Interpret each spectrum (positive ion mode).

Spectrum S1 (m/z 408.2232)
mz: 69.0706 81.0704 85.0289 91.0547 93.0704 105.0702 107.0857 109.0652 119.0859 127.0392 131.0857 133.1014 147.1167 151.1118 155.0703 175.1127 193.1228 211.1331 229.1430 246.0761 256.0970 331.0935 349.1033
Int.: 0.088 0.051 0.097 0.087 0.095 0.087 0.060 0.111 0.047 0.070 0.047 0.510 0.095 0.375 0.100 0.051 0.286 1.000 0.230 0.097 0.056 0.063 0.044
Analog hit: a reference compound | CC(=O)CCC1=C(C)C(OC2OC(CO)C(O)C(O)C2O)C(O)CC1(C)C | [M+NH4]+ | delta +1.9793 | +O -CH2. Ion C18H34NO9+, neutral C18H30O9. The link is tentative. Energy setting: 27.5.
Assigned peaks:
- 69.0706 C5H9+
- 81.0704 C6H9+
- 85.0289 C4H5O2+
- 91.0547 C7H7+
- 93.0704 C7H9+
- 105.0702 C8H9+
- 107.0857 C8H11+
- 109.0652 C7H9O+
- 119.0859 C9H11+
- 131.0857 C10H11+
- 133.1014 C10H13+
- 147.1167 C11H15+
- 151.1118 C10H15O+
- 175.1127 C12H15O+
- 193.1228 C12H17O2+
- 211.1331 C12H19O3+
- 229.1430 C12H21O4+

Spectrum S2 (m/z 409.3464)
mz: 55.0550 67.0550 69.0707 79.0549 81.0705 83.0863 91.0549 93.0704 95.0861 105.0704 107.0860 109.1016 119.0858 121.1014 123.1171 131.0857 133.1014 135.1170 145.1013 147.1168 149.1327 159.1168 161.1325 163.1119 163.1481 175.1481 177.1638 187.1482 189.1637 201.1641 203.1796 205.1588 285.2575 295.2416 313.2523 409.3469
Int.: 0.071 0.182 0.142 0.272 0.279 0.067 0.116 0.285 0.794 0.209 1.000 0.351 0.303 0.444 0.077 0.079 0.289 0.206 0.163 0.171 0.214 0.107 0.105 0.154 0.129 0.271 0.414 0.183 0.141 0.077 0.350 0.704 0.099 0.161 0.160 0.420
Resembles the [M+H-H2O]+ spectrum of Dipterocarpol (CC(C)=CCCC(C)(O)C1CCC2(C)C1CCC1C3(C)CCC(=O)C(C)(C)C3CCC12C, m/z 425.3778); the precursor differs by -CH4. That gives C29H45O+. The formula is firmer than the structure. Energy setting: 27.5.
Assigned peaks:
- 55.0550 C4H7+
- 67.0550 C5H7+
- 69.0707 C5H9+
- 79.0549 C6H7+
- 81.0705 C6H9+
- 83.0863 C6H11+
- 91.0549 C7H7+
- 93.0704 C7H9+
- 95.0861 C7H11+
- 105.0704 C8H9+
- 107.0860 C8H11+
- 109.1016 C8H13+
- 119.0858 C9H11+
- 121.1014 C9H13+
- 123.1171 C9H15+
- 131.0857 C10H11+
- 133.1014 C10H13+
- 135.1170 C10H15+
- 145.1013 C11H13+
- 147.1168 C11H15+
- 149.1327 C11H17+
- 159.1168 C12H15+
- 161.1325 C12H17+
- 163.1119 C11H15O+
- 163.1481 C12H19+
- 175.1481 C13H19+
- 177.1638 C13H21+
- 187.1482 C14H19+
- 189.1637 C14H21+
- 201.1641 C15H21+
- 203.1796 C15H23+
- 205.1588 C14H21O+
- 409.3469 precursor

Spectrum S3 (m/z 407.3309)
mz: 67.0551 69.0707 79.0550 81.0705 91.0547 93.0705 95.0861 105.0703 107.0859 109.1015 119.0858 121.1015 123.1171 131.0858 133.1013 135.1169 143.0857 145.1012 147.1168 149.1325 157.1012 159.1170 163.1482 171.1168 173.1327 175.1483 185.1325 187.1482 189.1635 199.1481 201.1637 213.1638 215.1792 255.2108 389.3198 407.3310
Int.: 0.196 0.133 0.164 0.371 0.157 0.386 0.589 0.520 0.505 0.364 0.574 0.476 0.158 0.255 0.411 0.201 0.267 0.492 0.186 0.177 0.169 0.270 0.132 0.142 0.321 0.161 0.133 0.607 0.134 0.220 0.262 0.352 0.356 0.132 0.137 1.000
Ion formula C29H43O+; adduct and structure open. Class: Prenol lipids. Energy setting: 27.5.
Assigned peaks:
- 67.0551 C5H7+
- 69.0707 C5H9+
- 79.0550 C6H7+
- 81.0705 C6H9+
- 91.0547 C7H7+
- 93.0705 C7H9+
- 95.0861 C7H11+
- 105.0703 C8H9+
- 107.0859 C8H11+
- 109.1015 C8H13+
- 119.0858 C9H11+
- 121.1015 C9H13+
- 123.1171 C9H15+
- 131.0858 C10H11+
- 133.1013 C10H13+
- 135.1169 C10H15+
- 143.0857 C11H11+
- 145.1012 C11H13+
- 147.1168 C11H15+
- 149.1325 C11H17+
- 157.1012 C12H13+
- 159.1170 C12H15+
- 163.1482 C12H19+
- 171.1168 C13H15+
- 173.1327 C13H17+
- 175.1483 C13H19+
- 185.1325 C14H17+
- 187.1482 C14H19+
- 189.1635 C14H21+
- 199.1481 C15H19+
- 201.1637 C15H21+
- 213.1638 C16H21+
- 215.1792 C16H23+
- 255.2108 C19H27+
- 389.3198 C29H41+
- 407.3310 precursor

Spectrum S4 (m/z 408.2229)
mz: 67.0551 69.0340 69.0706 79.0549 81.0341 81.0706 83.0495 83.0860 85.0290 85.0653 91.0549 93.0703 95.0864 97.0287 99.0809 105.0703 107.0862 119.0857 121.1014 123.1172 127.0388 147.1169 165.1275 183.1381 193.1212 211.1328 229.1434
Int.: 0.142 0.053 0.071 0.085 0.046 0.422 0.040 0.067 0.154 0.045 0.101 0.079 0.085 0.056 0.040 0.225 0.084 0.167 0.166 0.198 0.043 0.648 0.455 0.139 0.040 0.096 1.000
Likely formula C18H30O9 ([M+NH4]+, ion C18H34NO9+). Energy setting: 27.5.
Assigned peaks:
- 67.0551 C5H7+
- 69.0340 C4H5O+
- 69.0706 C5H9+
- 79.0549 C6H7+
- 81.0341 C5H5O+
- 81.0706 C6H9+
- 83.0495 C5H7O+
- 83.0860 C6H11+
- 85.0290 C4H5O2+
- 85.0653 C5H9O+
- 91.0549 C7H7+
- 93.0703 C7H9+
- 95.0864 C7H11+
- 97.0287 C5H5O2+
- 99.0809 C6H11O+
- 105.0703 C8H9+
- 107.0862 C8H11+
- 119.0857 C9H11+
- 121.1014 C9H13+
- 123.1172 C9H15+
- 127.0388 C6H7O3+
- 147.1169 C11H15+
- 165.1275 C11H17O+
- 183.1381 C11H19O2+
- 211.1328 C12H19O3+
- 229.1434 C12H21O4+

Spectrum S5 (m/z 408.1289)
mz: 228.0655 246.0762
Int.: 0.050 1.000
Likely formula C19H21NO9 ([M+H]+, ion C19H22NO9+). Energy setting: 27.5.
Assigned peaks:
- 228.0655 C13H10NO3+
- 246.0762 C13H12NO4+

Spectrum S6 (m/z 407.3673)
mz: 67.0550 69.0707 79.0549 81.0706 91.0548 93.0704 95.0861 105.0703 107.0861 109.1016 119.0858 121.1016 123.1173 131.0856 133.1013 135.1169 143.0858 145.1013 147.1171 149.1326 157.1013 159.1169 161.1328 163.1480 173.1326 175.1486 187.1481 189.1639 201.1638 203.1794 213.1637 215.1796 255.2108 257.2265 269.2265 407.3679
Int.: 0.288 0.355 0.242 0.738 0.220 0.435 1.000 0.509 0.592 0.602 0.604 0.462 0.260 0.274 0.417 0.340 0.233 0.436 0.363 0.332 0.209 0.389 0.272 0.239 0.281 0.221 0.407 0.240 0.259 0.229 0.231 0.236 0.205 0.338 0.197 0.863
Ion formula C30H47+; adduct and structure open. Energy setting: 27.5.
Assigned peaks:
- 67.0550 C5H7+
- 69.0707 C5H9+
- 79.0549 C6H7+
- 81.0706 C6H9+
- 91.0548 C7H7+
- 93.0704 C7H9+
- 95.0861 C7H11+
- 105.0703 C8H9+
- 107.0861 C8H11+
- 109.1016 C8H13+
- 119.0858 C9H11+
- 121.1016 C9H13+
- 123.1173 C9H15+
- 131.0856 C10H11+
- 133.1013 C10H13+
- 135.1169 C10H15+
- 143.0858 C11H11+
- 145.1013 C11H13+
- 147.1171 C11H15+
- 149.1326 C11H17+
- 157.1013 C12H13+
- 159.1169 C12H15+
- 161.1328 C12H17+
- 163.1480 C12H19+
- 173.1326 C13H17+
- 175.1486 C13H19+
- 187.1481 C14H19+
- 189.1639 C14H21+
- 201.1638 C15H21+
- 203.1794 C15H23+
- 213.1637 C16H21+
- 215.1796 C16H23+
- 255.2108 C19H27+
- 257.2265 C19H29+
- 269.2265 C20H29+
- 407.3679 precursor

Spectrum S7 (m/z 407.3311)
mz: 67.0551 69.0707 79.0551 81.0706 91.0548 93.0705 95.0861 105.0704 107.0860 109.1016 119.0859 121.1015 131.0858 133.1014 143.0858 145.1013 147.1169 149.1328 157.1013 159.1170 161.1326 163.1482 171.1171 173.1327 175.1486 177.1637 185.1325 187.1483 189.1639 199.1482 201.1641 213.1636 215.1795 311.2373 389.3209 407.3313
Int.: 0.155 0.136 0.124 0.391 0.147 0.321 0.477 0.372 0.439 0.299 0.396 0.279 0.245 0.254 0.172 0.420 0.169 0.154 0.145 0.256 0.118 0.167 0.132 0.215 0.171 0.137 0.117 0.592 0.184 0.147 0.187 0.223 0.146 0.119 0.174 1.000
Ion formula C29H43O+; adduct and structure open. Class: Prenol lipids. Energy setting: 27.5.
Assigned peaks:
- 67.0551 C5H7+
- 69.0707 C5H9+
- 79.0551 C6H7+
- 81.0706 C6H9+
- 91.0548 C7H7+
- 93.0705 C7H9+
- 95.0861 C7H11+
- 105.0704 C8H9+
- 107.0860 C8H11+
- 109.1016 C8H13+
- 119.0859 C9H11+
- 121.1015 C9H13+
- 131.0858 C10H11+
- 133.1014 C10H13+
- 143.0858 C11H11+
- 145.1013 C11H13+
- 147.1169 C11H15+
- 149.1328 C11H17+
- 157.1013 C12H13+
- 159.1170 C12H15+
- 161.1326 C12H17+
- 163.1482 C12H19+
- 171.1171 C13H15+
- 173.1327 C13H17+
- 175.1486 C13H19+
- 177.1637 C13H21+
- 185.1325 C14H17+
- 187.1483 C14H19+
- 189.1639 C14H21+
- 199.1482 C15H19+
- 201.1641 C15H21+
- 213.1636 C16H21+
- 215.1795 C16H23+
- 311.2373 C22H31O+
- 389.3209 C29H41+
- 407.3313 precursor

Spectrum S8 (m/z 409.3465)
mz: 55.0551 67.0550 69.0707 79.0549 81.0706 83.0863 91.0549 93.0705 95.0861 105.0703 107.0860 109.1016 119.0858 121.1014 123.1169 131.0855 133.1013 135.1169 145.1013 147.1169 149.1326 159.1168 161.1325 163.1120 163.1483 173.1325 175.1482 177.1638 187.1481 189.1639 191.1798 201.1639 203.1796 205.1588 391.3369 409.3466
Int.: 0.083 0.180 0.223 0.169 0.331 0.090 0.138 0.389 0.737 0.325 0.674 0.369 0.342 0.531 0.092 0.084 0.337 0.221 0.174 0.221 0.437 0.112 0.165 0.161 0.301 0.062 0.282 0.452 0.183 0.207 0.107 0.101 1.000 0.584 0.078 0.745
Level 3: related to the [M+H-H2O]+ ion of Katonic acid methyl ester, COC(=O)C1(C)CCC2(C)CCC3(C)C(=CCC4C5(C)CCC(O)C(C)(C)C5CCC43C)C2C1, with -C2H4O (-44.0262 Da). Ion formula C29H45O+. The formula is firmer than the structure. Energy setting: 27.5.
Assigned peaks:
- 55.0551 C4H7+
- 67.0550 C5H7+
- 69.0707 C5H9+
- 79.0549 C6H7+
- 81.0706 C6H9+
- 83.0863 C6H11+
- 91.0549 C7H7+
- 93.0705 C7H9+
- 95.0861 C7H11+
- 105.0703 C8H9+
- 107.0860 C8H11+
- 109.1016 C8H13+
- 119.0858 C9H11+
- 121.1014 C9H13+
- 123.1169 C9H15+
- 131.0855 C10H11+
- 133.1013 C10H13+
- 135.1169 C10H15+
- 145.1013 C11H13+
- 147.1169 C11H15+
- 149.1326 C11H17+
- 159.1168 C12H15+
- 161.1325 C12H17+
- 163.1483 C12H19+
- 173.1325 C13H17+
- 175.1482 C13H19+
- 177.1638 C13H21+
- 187.1481 C14H19+
- 189.1639 C14H21+
- 191.1798 C14H23+
- 201.1639 C15H21+
- 203.1796 C15H23+
- 205.1588 C14H21O+
- 409.3466 precursor

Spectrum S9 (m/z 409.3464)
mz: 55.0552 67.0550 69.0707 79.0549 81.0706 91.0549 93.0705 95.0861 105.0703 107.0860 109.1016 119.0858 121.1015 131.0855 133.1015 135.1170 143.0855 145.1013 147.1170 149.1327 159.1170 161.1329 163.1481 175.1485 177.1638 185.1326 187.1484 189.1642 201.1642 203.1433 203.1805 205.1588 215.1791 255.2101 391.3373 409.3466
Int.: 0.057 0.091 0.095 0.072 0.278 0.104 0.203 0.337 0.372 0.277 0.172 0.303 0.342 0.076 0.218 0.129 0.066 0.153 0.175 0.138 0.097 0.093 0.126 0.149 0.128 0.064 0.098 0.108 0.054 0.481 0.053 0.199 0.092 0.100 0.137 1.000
Ion formula C29H45O+; adduct and structure open. Energy setting: 27.5.
Assigned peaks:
- 55.0552 C4H7+
- 67.0550 C5H7+
- 69.0707 C5H9+
- 79.0549 C6H7+
- 81.0706 C6H9+
- 91.0549 C7H7+
- 93.0705 C7H9+
- 95.0861 C7H11+
- 105.0703 C8H9+
- 107.0860 C8H11+
- 109.1016 C8H13+
- 119.0858 C9H11+
- 121.1015 C9H13+
- 131.0855 C10H11+
- 133.1015 C10H13+
- 135.1170 C10H15+
- 143.0855 C11H11+
- 145.1013 C11H13+
- 147.1170 C11H15+
- 149.1327 C11H17+
- 159.1170 C12H15+
- 161.1329 C12H17+
- 163.1481 C12H19+
- 175.1485 C13H19+
- 177.1638 C13H21+
- 185.1326 C14H17+
- 187.1484 C14H19+
- 189.1642 C14H21+
- 201.1642 C15H21+
- 203.1433 C14H19O+
- 203.1805 C15H23+
- 205.1588 C14H21O+
- 215.1791 C16H23+
- 391.3373 C29H43+
- 409.3466 precursor

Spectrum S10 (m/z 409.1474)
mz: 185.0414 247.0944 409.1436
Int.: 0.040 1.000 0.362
Likely formula C18H26O9 ([M+Na]+, ion C18H26NaO9+). Energy setting: 27.5.
Assigned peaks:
- 185.0414 C6H10NaO5+
- 247.0944 C12H16NaO4+
- 409.1436 precursor

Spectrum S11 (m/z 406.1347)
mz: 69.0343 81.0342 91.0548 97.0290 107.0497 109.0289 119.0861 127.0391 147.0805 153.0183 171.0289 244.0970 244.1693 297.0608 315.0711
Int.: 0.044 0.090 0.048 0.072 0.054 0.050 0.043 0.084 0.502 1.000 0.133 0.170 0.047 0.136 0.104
Likely formula C16H20O11 ([M+NH4]+, ion C16H24NO11+). Class: Benzene and substituted derivatives. Energy setting: 27.5.
Assigned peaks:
- 69.0343 C4H5O+
- 81.0342 C5H5O+
- 91.0548 C7H7+
- 97.0290 C5H5O2+
- 107.0497 C7H7O+
- 109.0289 C6H5O2+
- 119.0861 C9H11+
- 127.0391 C6H7O3+
- 147.0805 C10H11O+
- 153.0183 C7H5O4+
- 171.0289 C7H7O5+
- 244.0970 C14H14NO3+
- 297.0608 C13H13O8+
- 315.0711 C13H15O9+

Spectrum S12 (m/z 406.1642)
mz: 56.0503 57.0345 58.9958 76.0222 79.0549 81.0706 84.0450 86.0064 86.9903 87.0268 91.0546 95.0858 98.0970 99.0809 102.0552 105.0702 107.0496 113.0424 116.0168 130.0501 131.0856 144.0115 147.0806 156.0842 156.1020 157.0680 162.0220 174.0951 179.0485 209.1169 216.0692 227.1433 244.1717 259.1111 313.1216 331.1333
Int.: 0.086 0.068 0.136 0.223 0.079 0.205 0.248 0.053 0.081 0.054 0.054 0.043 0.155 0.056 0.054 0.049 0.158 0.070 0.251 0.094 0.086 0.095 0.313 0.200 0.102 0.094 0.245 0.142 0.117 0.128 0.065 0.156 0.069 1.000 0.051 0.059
Likely formula C16H27N3O7S ([M+H]+, ion C16H28N3O7S+). Class: Carboxylic acids and derivatives. Energy setting: 27.5.
Assigned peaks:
- 56.0503 C3H6N+
- 57.0345 C3H5O+
- 58.9958 C2H3S+
- 76.0222 C2H6NS+
- 79.0549 C6H7+
- 81.0706 C6H9+
- 84.0450 C4H6NO+
- 86.0064 C3H4NS+
- 86.9903 C3H3OS+
- 87.0268 C4H7S+
- 91.0546 C7H7+
- 95.0858 C7H11+
- 98.0970 C6H12N+
- 99.0809 C6H11O+
- 102.0552 C4H8NO2+
- 105.0702 C8H9+
- 107.0496 C7H7O+
- 113.0424 C6H9S+
- 116.0168 C4H6NOS+
- 130.0501 C5H8NO3+
- 131.0856 C10H11+
- 144.0115 C5H6NO2S+
- 147.0806 C10H11O+
- 156.0842 C8H14NS+
- 156.1020 C8H14NO2+
- 157.0680 C8H13OS+
- 162.0220 C5H8NO3S+
- 174.0951 C8H16NOS+
- 209.1169 C12H17O3+
- 216.0692 C9H14NO3S+
- 259.1111 C11H19N2O3S+
- 313.1216 C14H21N2O4S+
- 331.1333 C14H23N2O5S+
Possible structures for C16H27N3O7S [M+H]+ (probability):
- CCCC(CC=O)SCC(NC(=O)CCC(N)C(=O)O)C(=O)NCC(=O)O: 0.30
- none of these: 0.70

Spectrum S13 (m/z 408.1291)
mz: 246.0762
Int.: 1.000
Ion formula C19H22NO9+; adduct and structure open. Energy setting: 27.5.
Assigned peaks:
- 246.0762 C13H12NO4+

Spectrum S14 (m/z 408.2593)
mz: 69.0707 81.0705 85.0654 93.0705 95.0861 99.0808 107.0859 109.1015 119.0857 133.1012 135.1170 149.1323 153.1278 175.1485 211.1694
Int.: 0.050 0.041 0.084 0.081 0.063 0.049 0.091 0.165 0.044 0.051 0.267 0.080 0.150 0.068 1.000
Level 3: related to the [M+NH4]+ ion of 2-[2-[(Z)-pent-2-enyl]-3-[3,4,5-trihydroxy-6-(hydroxymethyl)oxan-2-yl]oxycyclopentyl]acetic acid, CCC=CCC1C(CC(=O)O)CCC1OC1OC(CO)C(O)C(O)C1O, with +CH4 (+16.0313 Da). So [M+NH4]+ of C19H34O8. The link is tentative. Energy setting: 27.5.
Assigned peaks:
- 69.0707 C5H9+
- 81.0705 C6H9+
- 85.0654 C5H9O+
- 93.0705 C7H9+
- 95.0861 C7H11+
- 99.0808 C6H11O+
- 107.0859 C8H11+
- 109.1015 C8H13+
- 133.1012 C10H13+
- 135.1170 C10H15+
- 149.1323 C11H17+
- 153.1278 C10H17O+
- 175.1485 C13H19+
- 211.1694 C13H23O2+

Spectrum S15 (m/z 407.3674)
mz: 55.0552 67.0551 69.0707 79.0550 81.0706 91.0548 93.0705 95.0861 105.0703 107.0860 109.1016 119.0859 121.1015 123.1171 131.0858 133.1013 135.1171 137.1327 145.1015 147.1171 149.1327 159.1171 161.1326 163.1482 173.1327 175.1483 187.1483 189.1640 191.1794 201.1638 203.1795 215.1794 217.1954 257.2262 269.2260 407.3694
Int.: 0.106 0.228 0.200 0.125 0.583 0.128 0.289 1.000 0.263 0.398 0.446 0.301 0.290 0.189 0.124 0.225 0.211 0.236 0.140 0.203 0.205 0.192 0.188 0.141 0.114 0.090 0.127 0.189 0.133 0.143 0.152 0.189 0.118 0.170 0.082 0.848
Ion formula C30H47+; adduct and structure open. Energy setting: 27.5.
Assigned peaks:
- 55.0552 C4H7+
- 67.0551 C5H7+
- 69.0707 C5H9+
- 79.0550 C6H7+
- 81.0706 C6H9+
- 91.0548 C7H7+
- 93.0705 C7H9+
- 95.0861 C7H11+
- 105.0703 C8H9+
- 107.0860 C8H11+
- 109.1016 C8H13+
- 119.0859 C9H11+
- 121.1015 C9H13+
- 123.1171 C9H15+
- 131.0858 C10H11+
- 133.1013 C10H13+
- 135.1171 C10H15+
- 137.1327 C10H17+
- 145.1015 C11H13+
- 147.1171 C11H15+
- 149.1327 C11H17+
- 159.1171 C12H15+
- 161.1326 C12H17+
- 163.1482 C12H19+
- 173.1327 C13H17+
- 175.1483 C13H19+
- 187.1483 C14H19+
- 189.1640 C14H21+
- 191.1794 C14H23+
- 201.1638 C15H21+
- 203.1795 C15H23+
- 215.1794 C16H23+
- 217.1954 C16H25+
- 257.2262 C19H29+
- 269.2260 C20H29+
- 407.3694 precursor

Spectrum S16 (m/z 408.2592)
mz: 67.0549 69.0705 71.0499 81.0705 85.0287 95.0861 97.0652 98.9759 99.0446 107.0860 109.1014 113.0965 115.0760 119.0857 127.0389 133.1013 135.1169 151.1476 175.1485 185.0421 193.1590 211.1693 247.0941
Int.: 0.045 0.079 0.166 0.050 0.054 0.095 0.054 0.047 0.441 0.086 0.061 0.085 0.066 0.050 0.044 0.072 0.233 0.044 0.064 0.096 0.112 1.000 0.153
Likely formula C19H34O8 ([M+NH4]+, ion C19H38NO8+). Energy setting: 27.5.
Assigned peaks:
- 67.0549 C5H7+
- 69.0705 C5H9+
- 71.0499 C4H7O+
- 81.0705 C6H9+
- 85.0287 C4H5O2+
- 95.0861 C7H11+
- 97.0652 C6H9O+
- 99.0446 C5H7O2+
- 107.0860 C8H11+
- 109.1014 C8H13+
- 113.0965 C7H13O+
- 115.0760 C6H11O2+
- 119.0857 C9H11+
- 127.0389 C6H7O3+
- 133.1013 C10H13+
- 135.1169 C10H15+
- 151.1476 C11H19+
- 175.1485 C13H19+
- 193.1590 C13H21O+
- 211.1693 C13H23O2+

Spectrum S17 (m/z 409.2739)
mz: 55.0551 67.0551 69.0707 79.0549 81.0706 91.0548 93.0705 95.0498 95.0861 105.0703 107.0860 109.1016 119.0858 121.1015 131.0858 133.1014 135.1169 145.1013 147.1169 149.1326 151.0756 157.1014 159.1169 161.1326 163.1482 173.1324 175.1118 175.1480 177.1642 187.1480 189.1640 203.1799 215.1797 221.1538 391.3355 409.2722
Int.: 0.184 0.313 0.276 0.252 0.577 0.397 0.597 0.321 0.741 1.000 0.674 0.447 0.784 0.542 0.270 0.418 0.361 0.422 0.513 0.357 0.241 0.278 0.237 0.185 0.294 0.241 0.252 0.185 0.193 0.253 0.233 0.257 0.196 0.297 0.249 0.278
Ion formula C27H37O3+; adduct and structure open. Energy setting: 27.5.
Assigned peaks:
- 55.0551 C4H7+
- 67.0551 C5H7+
- 69.0707 C5H9+
- 79.0549 C6H7+
- 81.0706 C6H9+
- 91.0548 C7H7+
- 93.0705 C7H9+
- 95.0498 C6H7O+
- 95.0861 C7H11+
- 105.0703 C8H9+
- 107.0860 C8H11+
- 109.1016 C8H13+
- 119.0858 C9H11+
- 121.1015 C9H13+
- 131.0858 C10H11+
- 133.1014 C10H13+
- 135.1169 C10H15+
- 145.1013 C11H13+
- 147.1169 C11H15+
- 149.1326 C11H17+
- 151.0756 C9H11O2+
- 157.1014 C12H13+
- 159.1169 C12H15+
- 161.1326 C12H17+
- 163.1482 C12H19+
- 173.1324 C13H17+
- 175.1118 C12H15O+
- 175.1480 C13H19+
- 177.1642 C13H21+
- 187.1480 C14H19+
- 189.1640 C14H21+
- 203.1799 C15H23+
- 215.1797 C16H23+
- 221.1538 C14H21O2+
- 409.2722 precursor

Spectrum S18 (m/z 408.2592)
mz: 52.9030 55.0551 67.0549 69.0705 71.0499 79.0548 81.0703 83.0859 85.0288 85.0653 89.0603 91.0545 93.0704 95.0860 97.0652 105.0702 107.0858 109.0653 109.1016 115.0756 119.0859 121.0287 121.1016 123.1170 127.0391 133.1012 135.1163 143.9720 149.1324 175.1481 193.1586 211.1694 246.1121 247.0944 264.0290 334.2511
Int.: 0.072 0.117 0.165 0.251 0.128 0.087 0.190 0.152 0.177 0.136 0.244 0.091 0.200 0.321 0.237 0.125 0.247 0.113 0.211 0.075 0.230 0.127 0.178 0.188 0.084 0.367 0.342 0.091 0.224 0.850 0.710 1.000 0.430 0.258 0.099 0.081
Likely formula C19H34O8 ([M+NH4]+, ion C19H38NO8+). Energy setting: 27.5.
Assigned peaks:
- 55.0551 C4H7+
- 67.0549 C5H7+
- 69.0705 C5H9+
- 71.0499 C4H7O+
- 79.0548 C6H7+
- 81.0703 C6H9+
- 83.0859 C6H11+
- 85.0288 C4H5O2+
- 85.0653 C5H9O+
- 89.0603 C4H9O2+
- 91.0545 C7H7+
- 93.0704 C7H9+
- 95.0860 C7H11+
- 97.0652 C6H9O+
- 105.0702 C8H9+
- 107.0858 C8H11+
- 109.0653 C7H9O+
- 109.1016 C8H13+
- 115.0756 C6H11O2+
- 119.0859 C9H11+
- 121.0287 C7H5O2+
- 121.1016 C9H13+
- 123.1170 C9H15+
- 127.0391 C6H7O3+
- 133.1012 C10H13+
- 135.1163 C10H15+
- 149.1324 C11H17+
- 175.1481 C13H19+
- 193.1586 C13H21O+
- 211.1694 C13H23O2+

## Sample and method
Source given for the study: Punica granatum
MS platform: Q Exactive
Study: Reference metabolome of Punica granatum, several tissues, redundant spectra removed
